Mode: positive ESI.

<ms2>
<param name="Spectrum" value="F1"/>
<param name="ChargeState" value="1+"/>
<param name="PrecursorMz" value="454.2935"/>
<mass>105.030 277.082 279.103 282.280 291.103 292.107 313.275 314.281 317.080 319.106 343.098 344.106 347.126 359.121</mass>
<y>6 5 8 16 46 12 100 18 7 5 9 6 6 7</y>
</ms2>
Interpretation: LPE 16:0, C21H44NO7P, [M+H]+; lysophosphatidylethanolamine by its class-specific fragments. It comes off at 254 s.
Assigned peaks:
m/z 313.275 C19H37O3+
m/z 282.280 C18H36NO+

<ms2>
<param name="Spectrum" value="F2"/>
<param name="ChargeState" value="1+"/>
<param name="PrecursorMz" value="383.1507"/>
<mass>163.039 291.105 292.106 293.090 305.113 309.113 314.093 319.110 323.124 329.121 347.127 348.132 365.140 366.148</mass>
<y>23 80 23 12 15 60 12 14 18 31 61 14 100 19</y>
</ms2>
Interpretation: C22H23O6+; most likely C22H22O6 as [M+H]+. No structure assigned. It comes off at 154 s.
Assigned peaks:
m/z 365.140 C22H21O5+
m/z 347.127 C22H19O4+
m/z 329.121 C22H17O3+
m/z 323.124 C20H19O4+
m/z 309.113 C19H17O4+
m/z 163.039 C9H7O3+

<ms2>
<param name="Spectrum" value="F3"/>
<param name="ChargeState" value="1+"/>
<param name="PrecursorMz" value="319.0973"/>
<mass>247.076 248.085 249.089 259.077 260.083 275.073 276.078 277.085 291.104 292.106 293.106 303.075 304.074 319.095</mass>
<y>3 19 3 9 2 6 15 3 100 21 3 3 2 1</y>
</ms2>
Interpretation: The ion is C20H15O4+. It comes off at 188 s.
Assigned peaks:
m/z 319.095 C20H15O4+ precursor
m/z 291.104 C19H15O3+
m/z 275.073 C18H11O3+
m/z 259.077 C18H11O2+

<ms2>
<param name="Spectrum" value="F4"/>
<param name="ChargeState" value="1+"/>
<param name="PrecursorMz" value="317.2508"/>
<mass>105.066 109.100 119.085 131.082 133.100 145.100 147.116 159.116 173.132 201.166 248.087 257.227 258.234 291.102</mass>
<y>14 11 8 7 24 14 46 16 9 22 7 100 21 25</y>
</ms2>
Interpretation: The ion is C21H33O2+. It comes off at 325 s.
Chance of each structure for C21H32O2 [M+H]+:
Methyl levopimarate, COC(=O)C1(C)CCCC2(C)C3CC=C(C(C)C)C=C3CCC12, p=0.09
Methyl palustrate, COC(=O)C1(C)CCCC2(C)C3=C(C=C(C(C)C)CC3)CCC12, p=0.03
other, p=0.88
Assigned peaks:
m/z 257.227 C19H29+
m/z 173.132 C13H17+
m/z 159.116 C12H15+
m/z 147.116 C11H15+
m/z 145.100 C11H13+
m/z 133.100 C10H13+
m/z 119.085 C9H11+
m/z 109.100 C8H13+

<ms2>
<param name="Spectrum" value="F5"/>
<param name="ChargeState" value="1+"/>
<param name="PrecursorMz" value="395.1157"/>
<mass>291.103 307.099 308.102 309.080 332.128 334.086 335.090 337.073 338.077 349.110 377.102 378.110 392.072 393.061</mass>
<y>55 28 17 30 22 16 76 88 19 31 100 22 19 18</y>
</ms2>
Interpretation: C22H19O7+; most likely C22H18O7 as [M+H]+. No structure assigned. It comes off at 163 s.
Chance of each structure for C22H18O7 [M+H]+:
COc1cccc2c1C(=O)c1c(cc3c(c1O)C(=O)CC(O)(CC(C)=O)C3)C2=O (in silico), p=0.12
other, p=0.88
Assigned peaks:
m/z 377.102 C22H17O6+
m/z 349.110 C21H17O5+
m/z 337.073 C19H13O6+
m/z 335.090 C20H15O5+
m/z 307.099 C19H15O4+
m/z 291.103 C19H15O3+

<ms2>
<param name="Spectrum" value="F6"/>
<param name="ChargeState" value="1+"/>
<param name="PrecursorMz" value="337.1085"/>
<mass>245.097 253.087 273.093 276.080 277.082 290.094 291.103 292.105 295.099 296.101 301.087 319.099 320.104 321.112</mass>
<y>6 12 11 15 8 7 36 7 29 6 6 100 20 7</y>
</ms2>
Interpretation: 3-hydroxy-8-methoxy-3-methyl-2,4-dihydrobenzo[a]anthracene-1,7,12-trione, C20H16O5, [M+H]+, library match (level 2). SMILES COc1cccc2c1C(=O)c1ccc3c(c1C2=O)C(=O)CC(C)(O)C3. It comes off at 150 s.
Assigned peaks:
m/z 319.099 C20H15O4+
m/z 301.087 C20H13O3+
m/z 295.099 C18H15O4+
m/z 291.103 C19H15O3+
m/z 273.093 C19H13O2+
m/z 253.087 C16H13O3+
m/z 245.097 C18H13O+

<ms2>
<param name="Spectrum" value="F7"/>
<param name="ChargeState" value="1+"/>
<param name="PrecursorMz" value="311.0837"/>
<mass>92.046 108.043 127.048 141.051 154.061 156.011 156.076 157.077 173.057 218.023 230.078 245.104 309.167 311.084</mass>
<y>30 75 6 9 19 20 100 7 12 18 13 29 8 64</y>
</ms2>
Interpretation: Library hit: Sulfadimethoxine; C12H14N4O4S; [M+H]+; COc1cc(NS(=O)(=O)c2ccc(N)cc2)nc(OC)n1. It comes off at 144 s.
Assigned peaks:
m/z 311.084 C12H15N4O4S+ precursor
m/z 245.104 C12H13N4O2+
m/z 218.023 C6H8N3O4S+ from *S(=O)(=O)Nc1cc(OC)nc(OC)n1
m/z 173.057 C6H9N2O4+
m/z 156.076 C6H10N3O2+ from *Nc1cc(OC)nc(OC)n1
m/z 156.011 C6H6NO2S+ from *S(=O)(=O)c1ccc(N)cc1
m/z 154.061 C6H8N3O2+ from *Nc1cc(OC)nc(OC)n1
m/z 127.048 C5H7N2O2+

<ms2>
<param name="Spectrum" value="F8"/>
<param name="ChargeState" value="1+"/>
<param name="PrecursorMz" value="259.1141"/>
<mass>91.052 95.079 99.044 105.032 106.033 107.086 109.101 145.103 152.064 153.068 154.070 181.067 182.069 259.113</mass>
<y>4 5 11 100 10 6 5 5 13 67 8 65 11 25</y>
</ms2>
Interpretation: C19H15O+; most likely C19H14O as [M+H]+. No structure assigned. It comes off at 271 s.
Chance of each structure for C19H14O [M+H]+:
O=C(c1ccccc1)c1ccc(-c2ccccc2)cc1, p=0.42
O=C(c1ccccc1)c1ccc2c3c(cccc13)CC2, p=0.03
other, p=0.55
Assigned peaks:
m/z 259.113 C19H15O+ precursor
m/z 153.068 C12H9+
m/z 105.032 C7H5O+

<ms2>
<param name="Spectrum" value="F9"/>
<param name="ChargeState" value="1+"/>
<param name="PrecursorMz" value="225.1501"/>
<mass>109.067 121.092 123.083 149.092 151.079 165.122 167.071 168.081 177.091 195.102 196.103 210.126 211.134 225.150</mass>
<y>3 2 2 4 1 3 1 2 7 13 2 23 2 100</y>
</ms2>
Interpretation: C13H21O3+; most likely C13H20O3 as [M+H]+. No structure assigned. Class: Pyrans. It comes off at 193 s.
Assigned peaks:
m/z 225.150 C13H21O3+ precursor
m/z 211.134 C12H19O3+
m/z 195.102 C11H15O3+
m/z 177.091 C11H13O2+
m/z 167.071 C9H11O3+

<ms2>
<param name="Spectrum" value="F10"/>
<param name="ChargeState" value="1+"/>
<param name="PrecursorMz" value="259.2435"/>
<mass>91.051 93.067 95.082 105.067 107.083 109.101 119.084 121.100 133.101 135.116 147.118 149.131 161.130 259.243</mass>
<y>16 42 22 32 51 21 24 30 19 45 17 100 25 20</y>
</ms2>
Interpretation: The ion is C19H31+. It comes off at 361 s.
Assigned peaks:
m/z 259.243 C19H31+ precursor
m/z 149.131 C11H17+
m/z 147.118 C11H15+
m/z 135.116 C10H15+
m/z 133.101 C10H13+
m/z 121.100 C9H13+
m/z 119.084 C9H11+
m/z 109.101 C8H13+

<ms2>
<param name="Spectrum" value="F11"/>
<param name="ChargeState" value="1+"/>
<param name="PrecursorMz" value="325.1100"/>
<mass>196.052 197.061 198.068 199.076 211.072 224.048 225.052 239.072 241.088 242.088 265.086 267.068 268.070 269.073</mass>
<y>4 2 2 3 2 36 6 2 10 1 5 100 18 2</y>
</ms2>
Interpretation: C19H17O5+; most likely C19H16O5 as [M+H]+. No structure assigned. It comes off at 180 s.
Chance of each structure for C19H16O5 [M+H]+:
CC(=O)CC1=Cc2cccc3c4c(cc(c23)O1)OC(C)(O)CC4=O, p=0.10
other, p=0.90
Assigned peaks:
m/z 267.068 C16H11O4+
m/z 265.086 C17H13O3+
m/z 241.088 C15H13O3+

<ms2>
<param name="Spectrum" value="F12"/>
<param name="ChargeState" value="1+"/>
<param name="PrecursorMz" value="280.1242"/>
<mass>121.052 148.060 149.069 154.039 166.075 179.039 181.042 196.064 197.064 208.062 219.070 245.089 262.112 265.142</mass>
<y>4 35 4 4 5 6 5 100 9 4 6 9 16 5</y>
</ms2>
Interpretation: C12H18N5OS+; most likely C12H17N5OS as [M+H]+. No structure assigned. It comes off at 148 s.
Assigned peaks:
m/z 262.112 C12H16N5S+
m/z 219.070 C10H11N4S+
m/z 196.064 C7H10N5S+
m/z 181.042 C8H9N2OS+
m/z 179.039 C7H7N4S+
m/z 148.060 C6H6N5+

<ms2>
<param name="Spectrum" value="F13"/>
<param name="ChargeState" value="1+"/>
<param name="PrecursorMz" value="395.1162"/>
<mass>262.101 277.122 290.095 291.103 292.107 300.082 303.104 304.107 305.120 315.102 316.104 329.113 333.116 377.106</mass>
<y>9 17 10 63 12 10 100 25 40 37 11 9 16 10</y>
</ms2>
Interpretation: C22H19O7+; most likely C22H18O7 as [M+H]+. No structure assigned. It comes off at 216 s.
Assigned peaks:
m/z 377.106 C22H17O6+
m/z 333.116 C21H17O4+
m/z 315.102 C21H15O3+
m/z 305.120 C20H17O3+
m/z 303.104 C20H15O3+
m/z 291.103 C19H15O3+
m/z 277.122 C19H17O2+

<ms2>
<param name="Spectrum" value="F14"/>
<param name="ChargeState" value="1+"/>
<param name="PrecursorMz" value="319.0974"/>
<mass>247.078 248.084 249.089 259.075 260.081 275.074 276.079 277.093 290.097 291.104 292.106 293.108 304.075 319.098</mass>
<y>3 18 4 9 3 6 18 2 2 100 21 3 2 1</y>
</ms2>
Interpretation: The ion is C20H15O4+. It comes off at 157 s.
Assigned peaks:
m/z 319.098 C20H15O4+ precursor
m/z 291.104 C19H15O3+
m/z 259.075 C18H11O2+

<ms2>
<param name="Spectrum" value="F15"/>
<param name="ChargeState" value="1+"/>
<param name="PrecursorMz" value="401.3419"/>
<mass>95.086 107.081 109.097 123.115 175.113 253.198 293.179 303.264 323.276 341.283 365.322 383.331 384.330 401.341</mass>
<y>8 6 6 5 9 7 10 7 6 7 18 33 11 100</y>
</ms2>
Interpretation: The ion is C27H45O2+. Class: Steroids and steroid derivatives. It comes off at 362 s.
Chance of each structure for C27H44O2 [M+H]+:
alfacalcidol, C=C1C(=CC=C2CCCC3(C)C2CCC3C(C)CCCC(C)C)CC(O)CC1O, p=0.12
cholesta-5,7-dien-3beta,25-diol, CC(CCCC(C)(C)O)C1CCC2C3=CC=C4CC(O)CCC4(C)C3CCC21C, p=0.04
Cholesta-5,7-diene-1,3-diol, CC(C)CCCC(C)C1CCC2C3=CC=C4CC(O)CC(O)C4(C)C3CCC21C, p=0.04
7-Oxocholesterol, CC(C)CCCC(C)C1CCC2C3C(=O)C=C4CC(O)CCC4(C)C3CCC12C, p=0.03
other, p=0.77
Assigned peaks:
m/z 401.341 C27H45O2+ precursor
m/z 383.331 C27H43O+
m/z 365.322 C27H41+
m/z 341.283 C24H37O+
m/z 323.276 C24H35+
m/z 175.113 C12H15O+
m/z 123.115 C9H15+
m/z 95.086 C7H11+

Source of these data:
Sample origin: Streptomyces sp. QL37
MS platform: microTOF LC
Preparation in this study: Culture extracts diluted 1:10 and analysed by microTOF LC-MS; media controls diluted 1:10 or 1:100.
Sample metadata: genotype: empty vector pSET152; medium: minimal medium (MM)
Study: Streptomyces species QL37 standards
Repository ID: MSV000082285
